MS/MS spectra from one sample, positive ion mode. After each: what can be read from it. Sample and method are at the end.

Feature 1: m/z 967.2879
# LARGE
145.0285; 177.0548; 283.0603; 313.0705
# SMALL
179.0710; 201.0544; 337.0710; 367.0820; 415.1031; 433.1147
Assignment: Not annotated. Retention time: 2.7 min.

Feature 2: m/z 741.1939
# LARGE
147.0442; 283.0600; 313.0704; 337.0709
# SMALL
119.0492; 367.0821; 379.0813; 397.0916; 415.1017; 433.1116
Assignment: Unknown. Retention time: 2.7 min.

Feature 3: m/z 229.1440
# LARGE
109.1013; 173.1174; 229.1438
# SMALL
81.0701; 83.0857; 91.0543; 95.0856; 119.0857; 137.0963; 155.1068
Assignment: The ion is C12H21O4+. Retention time: 2.8 min.
Peaks: m/z 81.0701 C6H9+ (loss of C6H12O4); m/z 83.0857 C6H11+ (loss of C6H10O4); m/z 91.0543 C7H7+ (loss of C5H14O4); m/z 95.0856 C7H11+ (loss of C5H10O4); m/z 109.1013 C8H13+ (loss of C4H8O4); m/z 119.0857 C9H11+ (loss of C3H10O4); m/z 137.0963 C9H13O+ (loss of C3H8O3); m/z 155.1068 C9H15O2+ (loss of C3H6O2); m/z 173.1174 C9H17O3+ (loss of C3H4O); m/z 229.1438 precursor

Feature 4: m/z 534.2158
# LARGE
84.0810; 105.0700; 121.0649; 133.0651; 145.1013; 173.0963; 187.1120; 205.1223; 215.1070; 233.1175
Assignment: The ion is C23H36NO13+. Retention time: 2.8 min.
Peaks: m/z 105.0700 C8H9+; m/z 121.0649 C8H9O+; m/z 133.0651 C9H9O+; m/z 145.1013 C11H13+; m/z 173.0963 C12H13O+; m/z 187.1120 C13H15O+; m/z 205.1223 C13H17O2+; m/z 215.1070 C14H15O2+; m/z 233.1175 C14H17O3+

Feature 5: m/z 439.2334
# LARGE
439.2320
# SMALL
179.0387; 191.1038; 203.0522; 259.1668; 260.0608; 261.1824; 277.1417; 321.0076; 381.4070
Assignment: No annotation. Retention time: 2.9 min.

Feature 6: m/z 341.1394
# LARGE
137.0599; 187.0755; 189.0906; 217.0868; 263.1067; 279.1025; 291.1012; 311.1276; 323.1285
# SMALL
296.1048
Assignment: The ion is C20H21O5+. Retention time: 2.9 min.
Peaks: m/z 137.0599 C8H9O2+; m/z 187.0755 C12H11O2+ (loss of C8H10O3); m/z 189.0906 C12H13O2+ (loss of C8H8O3); m/z 217.0868 C13H13O3+ (loss of C7H8O2); m/z 263.1067 C18H15O2+ (loss of C2H6O3); m/z 279.1025 C18H15O3+ (loss of C2H6O2); m/z 291.1012 C19H15O3+ (loss of CH6O2); m/z 296.1048 C18H16O4+•; m/z 311.1276 C19H19O4+ (loss of CH2O); m/z 323.1285 C20H19O4+ (loss of H2O)

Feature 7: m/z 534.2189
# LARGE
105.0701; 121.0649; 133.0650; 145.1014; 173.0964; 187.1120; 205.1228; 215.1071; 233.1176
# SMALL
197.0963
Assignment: C23H36NO13+; most likely C23H32O13 as [M+NH4]+. No structure assigned. Retention time: 2.9 min.
Peaks: m/z 105.0701 C8H9+; m/z 121.0649 C8H9O+; m/z 133.0650 C9H9O+; m/z 145.1014 C11H13+; m/z 173.0964 C12H13O+; m/z 187.1120 C13H15O+; m/z 197.0963 C14H13O+; m/z 205.1228 C13H17O2+; m/z 215.1071 C14H15O2+; m/z 233.1176 C14H17O3+

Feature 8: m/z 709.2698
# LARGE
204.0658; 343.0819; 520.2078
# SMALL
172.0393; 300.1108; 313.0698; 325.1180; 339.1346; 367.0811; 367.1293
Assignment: Not annotated. Retention time: 3.0 min.

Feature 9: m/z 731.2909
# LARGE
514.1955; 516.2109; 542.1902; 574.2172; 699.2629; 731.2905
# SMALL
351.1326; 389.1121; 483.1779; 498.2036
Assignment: Not annotated. Retention time: 3.0 min.

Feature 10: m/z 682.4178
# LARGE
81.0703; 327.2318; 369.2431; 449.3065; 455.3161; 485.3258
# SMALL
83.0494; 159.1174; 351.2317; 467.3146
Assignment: C36H60NO11+; most likely C36H56O11 as [M+NH4]+. No structure assigned. Class: Steroids and steroid derivatives. Retention time: 3.0 min.
Peaks: m/z 81.0703 C6H9+; m/z 83.0494 C5H7O+; m/z 159.1174 C12H15+; m/z 327.2318 C22H31O2+; m/z 351.2317 C24H31O2+; m/z 369.2431 C24H33O3+; m/z 455.3161 C29H43O4+; m/z 485.3258 C30H45O5+ (loss of C6H15NO6)

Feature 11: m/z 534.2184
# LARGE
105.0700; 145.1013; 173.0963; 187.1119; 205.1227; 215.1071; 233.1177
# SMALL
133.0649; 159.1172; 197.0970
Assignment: C23H36NO13+; most likely C23H32O13 as [M+NH4]+. No structure assigned. Retention time: 3.0 min.
Peaks: m/z 105.0700 C8H9+; m/z 133.0649 C9H9O+; m/z 145.1013 C11H13+; m/z 159.1172 C12H15+; m/z 173.0963 C12H13O+; m/z 187.1119 C13H15O+; m/z 197.0970 C14H13O+; m/z 205.1227 C13H17O2+; m/z 215.1071 C14H15O2+; m/z 233.1177 C14H17O3+

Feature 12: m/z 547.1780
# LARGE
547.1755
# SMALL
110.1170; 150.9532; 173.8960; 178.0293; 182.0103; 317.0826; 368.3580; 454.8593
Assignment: No annotation. Retention time: 3.1 min.

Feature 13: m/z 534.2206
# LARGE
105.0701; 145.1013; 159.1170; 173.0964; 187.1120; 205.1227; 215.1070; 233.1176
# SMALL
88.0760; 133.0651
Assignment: C23H36NO13+; most likely C23H32O13 as [M+NH4]+. No structure assigned. Retention time: 3.1 min.
Peaks: m/z 105.0701 C8H9+; m/z 133.0651 C9H9O+; m/z 145.1013 C11H13+; m/z 159.1170 C12H15+; m/z 173.0964 C12H13O+; m/z 187.1120 C13H15O+; m/z 205.1227 C13H17O2+; m/z 215.1070 C14H15O2+; m/z 233.1176 C14H17O3+

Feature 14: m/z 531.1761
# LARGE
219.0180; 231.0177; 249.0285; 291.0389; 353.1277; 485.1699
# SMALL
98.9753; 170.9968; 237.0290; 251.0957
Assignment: Unknown. Retention time: 3.1 min.

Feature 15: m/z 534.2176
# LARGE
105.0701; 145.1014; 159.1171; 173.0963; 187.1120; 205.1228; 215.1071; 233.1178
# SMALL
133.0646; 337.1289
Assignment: C23H36NO13+; most likely C23H32O13 as [M+NH4]+. No structure assigned. Retention time: 3.1 min.
Peaks: m/z 105.0701 C8H9+; m/z 133.0646 C9H9O+; m/z 145.1014 C11H13+; m/z 159.1171 C12H15+; m/z 173.0963 C12H13O+; m/z 187.1120 C13H15O+; m/z 205.1228 C13H17O2+; m/z 215.1071 C14H15O2+; m/z 233.1178 C14H17O3+; m/z 337.1289 C17H21O7+ (loss of C6H15NO6)

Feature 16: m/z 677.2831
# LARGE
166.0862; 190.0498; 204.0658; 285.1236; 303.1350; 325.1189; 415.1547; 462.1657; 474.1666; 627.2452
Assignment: C35H41N4O10+; most likely C35H40N4O10 as [M+H]+. No structure assigned. Class: Tetrapyrroles and derivatives. Retention time: 3.1 min.
Peaks: m/z 166.0862 C9H12NO2+; m/z 190.0498 C10H8NO3+; m/z 204.0658 C11H10NO3+; m/z 285.1236 C16H17N2O3+; m/z 303.1350 C16H19N2O4+; m/z 325.1189 C18H17N2O4+; m/z 415.1547 C26H23O5+; m/z 462.1657 C25H24N3O6+; m/z 474.1666 C26H24N3O6+; m/z 627.2452 C34H35N4O8+ (loss of CH6O2)

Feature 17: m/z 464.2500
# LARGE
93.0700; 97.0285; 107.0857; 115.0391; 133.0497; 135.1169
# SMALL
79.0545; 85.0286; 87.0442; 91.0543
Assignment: Level 3: C21H34O10 | [M+NH4]+ | CC1(C)C2CC=C(COC3OC(COC4OCC(O)(CO)C4O)C(O)C(O)C3O)C1C2 or isomer. Belongs to Lipids and lipid-like molecules / Prenol lipids. Retention time: 3.1 min.
Peaks: m/z 79.0545 C6H7+; m/z 85.0286 C4H5O2+; m/z 87.0442 C4H7O2+; m/z 91.0543 C7H7+; m/z 93.0700 C7H9+; m/z 97.0285 C5H5O2+; m/z 107.0857 C8H11+; m/z 115.0391 C5H7O3+; m/z 133.0497 C5H9O4+; m/z 135.1169 C10H15+

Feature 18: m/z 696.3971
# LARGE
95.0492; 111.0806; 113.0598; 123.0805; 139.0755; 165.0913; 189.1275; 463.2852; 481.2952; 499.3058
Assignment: Tentative: arvenin III (C36H54O12, [M+NH4]+), CC(C)(O)C=CC(=O)C(C)(O)C1C(O)CC2(C)C3CC=C4C(CC(OC5OC(CO)C(O)C(O)C5O)C(=O)C4(C)C)C3(C)C(=O)CC12C, or a close isomer. Belongs to Lipids and lipid-like molecules > Steroids and steroid derivatives. Retention time: 3.2 min.
Peaks: m/z 95.0492 C6H7O+; m/z 111.0806 C7H11O+; m/z 113.0598 C6H9O2+; m/z 123.0805 C8H11O+; m/z 139.0755 C8H11O2+; m/z 189.1275 C13H17O+; m/z 499.3058 C30H43O6+ (loss of C6H15NO6)

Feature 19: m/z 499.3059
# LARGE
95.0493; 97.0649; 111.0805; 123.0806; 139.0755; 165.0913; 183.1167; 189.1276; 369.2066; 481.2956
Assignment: The ion is C30H43O6+. Class: Steroids and steroid derivatives. Retention time: 3.2 min.
Peaks: m/z 95.0493 C6H7O+; m/z 97.0649 C6H9O+; m/z 111.0805 C7H11O+; m/z 123.0806 C8H11O+; m/z 139.0755 C8H11O2+; m/z 165.0913 C10H13O2+; m/z 183.1167 C14H15+; m/z 189.1276 C13H17O+; m/z 369.2066 C23H29O4+ (loss of C7H14O2); m/z 481.2956 C30H41O5+ (loss of H2O)

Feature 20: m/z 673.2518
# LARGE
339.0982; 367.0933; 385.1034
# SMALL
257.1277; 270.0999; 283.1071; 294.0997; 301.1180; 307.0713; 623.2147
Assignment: C35H37N4O10+; most likely C35H36N4O10 as [M+H]+. No structure assigned. Class: Tetrapyrroles and derivatives. Retention time: 3.3 min.
Peaks: m/z 283.1071 C16H15N2O3+; m/z 301.1180 C16H17N2O4+; m/z 307.0713 C17H11N2O4+; m/z 339.0982 C18H15N2O5+; m/z 367.0933 C19H15N2O6+; m/z 385.1034 C19H17N2O7+; m/z 623.2147 C34H31N4O8+ (loss of CH6O2)

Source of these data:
Sample origin: Cucumis melo
Acquired on: Q Exactive
Study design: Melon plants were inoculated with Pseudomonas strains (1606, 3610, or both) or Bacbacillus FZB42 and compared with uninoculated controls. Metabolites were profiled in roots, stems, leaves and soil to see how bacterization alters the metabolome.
Treatment: Bacillus FZB42
Material: stem 5
Project: bacterized plants
Accession: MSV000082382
